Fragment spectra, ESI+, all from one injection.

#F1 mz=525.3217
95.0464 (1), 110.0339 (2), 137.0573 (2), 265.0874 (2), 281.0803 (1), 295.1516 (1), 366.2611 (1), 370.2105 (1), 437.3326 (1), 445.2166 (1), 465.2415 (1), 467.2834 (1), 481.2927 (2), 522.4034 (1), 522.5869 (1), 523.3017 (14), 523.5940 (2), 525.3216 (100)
Unknown. Retention time: 11.5 min.

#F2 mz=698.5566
250.2535 (11, C17H32N+), 256.2672 (5), 262.2534 (100, C18H32N+), 263.2575 (15), 280.2657 (17), 281.2683 (5), 313.1447 (9, C19H21O4+), 500.4813 (7, C34H62NO+), 501.4822 (3), 518.4958 (39, C34H64NO2+), 519.4981 (20), 520.5006 (6), 536.5007 (4), 575.5068 (4), 680.5449 (43, C40H74NO7+ (H2O lost)), 681.5530 (23, C40H75NO7+•), 682.5526 (7), 695.4884 (3)
Likely formula C40H75NO8 ([M+H]+, ion C40H76NO8+). Retention time: 11.9 min.

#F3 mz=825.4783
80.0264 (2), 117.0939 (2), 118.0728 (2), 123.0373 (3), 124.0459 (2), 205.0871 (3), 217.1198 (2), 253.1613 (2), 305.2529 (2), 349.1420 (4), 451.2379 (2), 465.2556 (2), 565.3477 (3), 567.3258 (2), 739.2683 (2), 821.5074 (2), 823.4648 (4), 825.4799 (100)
Unknown. Retention time: 12.1 min.

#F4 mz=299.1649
147.0433 (11, C9H7O2+), 175.0394 (94, C10H7O3+), 177.0466 (6), 185.0606 (12, C12H9O2+), 187.0414 (8), 195.0829 (7), 213.0526 (34), 214.0571 (11), 231.1016 (100, C14H15O3+ (C5H8 lost)), 232.1027 (21), 242.0572 (6), 256.2740 (7), 262.0878 (6), 265.0433 (6), 271.9905 (7), 286.0206 (14), 287.0132 (6), 299.1684 (12)
Likely formula C19H22O3 ([M+H]+, ion C19H23O3+). Retention time: 12.3 min.
Structure candidates for C19H22O3 [M+H]+, most likely first: 8-(3',3'-dimethylallyl)-7-(3',3'-dimethylallyloxy)coumarin, CC(C)=CCOc1ccc2ccc(=O)oc2c1CC=C(C)C 0.27 | 7-(3-methylbut-2-enoxy)-6-(3-methylbut-2-enyl)chromen-2-one, CC(C)=CCOc1cc2oc(=O)ccc2cc1CC=C(C)C 0.04 | not listed 0.69

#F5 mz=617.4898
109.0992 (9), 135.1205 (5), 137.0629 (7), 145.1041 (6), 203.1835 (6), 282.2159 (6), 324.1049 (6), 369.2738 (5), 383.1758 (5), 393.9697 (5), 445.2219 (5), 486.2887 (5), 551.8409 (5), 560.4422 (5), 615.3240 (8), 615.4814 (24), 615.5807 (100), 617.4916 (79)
Unassigned. Retention time: 12.3 min.

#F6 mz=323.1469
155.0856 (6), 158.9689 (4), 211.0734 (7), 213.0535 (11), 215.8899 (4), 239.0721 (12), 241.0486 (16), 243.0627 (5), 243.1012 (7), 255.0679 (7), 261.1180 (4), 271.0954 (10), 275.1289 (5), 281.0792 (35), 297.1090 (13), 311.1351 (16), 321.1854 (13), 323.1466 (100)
Unassigned. Retention time: 12.6 min.

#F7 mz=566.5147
264.2689 (19, C18H34N+), 272.2624 (4), 276.2690 (100, C19H34N+), 277.2722 (24), 281.2954 (7), 282.2785 (24, C18H36NO+), 294.2797 (14, C19H36NO+), 295.2852 (4), 299.3076 (4), 310.3119 (25, C20H40NO+), 311.3109 (5), 327.3396 (5), 518.4900 (12), 530.4915 (31, C35H64NO2+ (2 H2O lost)), 531.4993 (14, C35H65NO2+•), 548.5038 (86, C35H66NO3+ (H2O lost)), 549.5068 (35), 550.5121 (10)
Likely formula C35H67NO4 ([M+H]+, ion C35H68NO4+). Retention time: 12.7 min.

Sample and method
Organism: Citrus sinensis
Acquired on: maXis 4G
Preparation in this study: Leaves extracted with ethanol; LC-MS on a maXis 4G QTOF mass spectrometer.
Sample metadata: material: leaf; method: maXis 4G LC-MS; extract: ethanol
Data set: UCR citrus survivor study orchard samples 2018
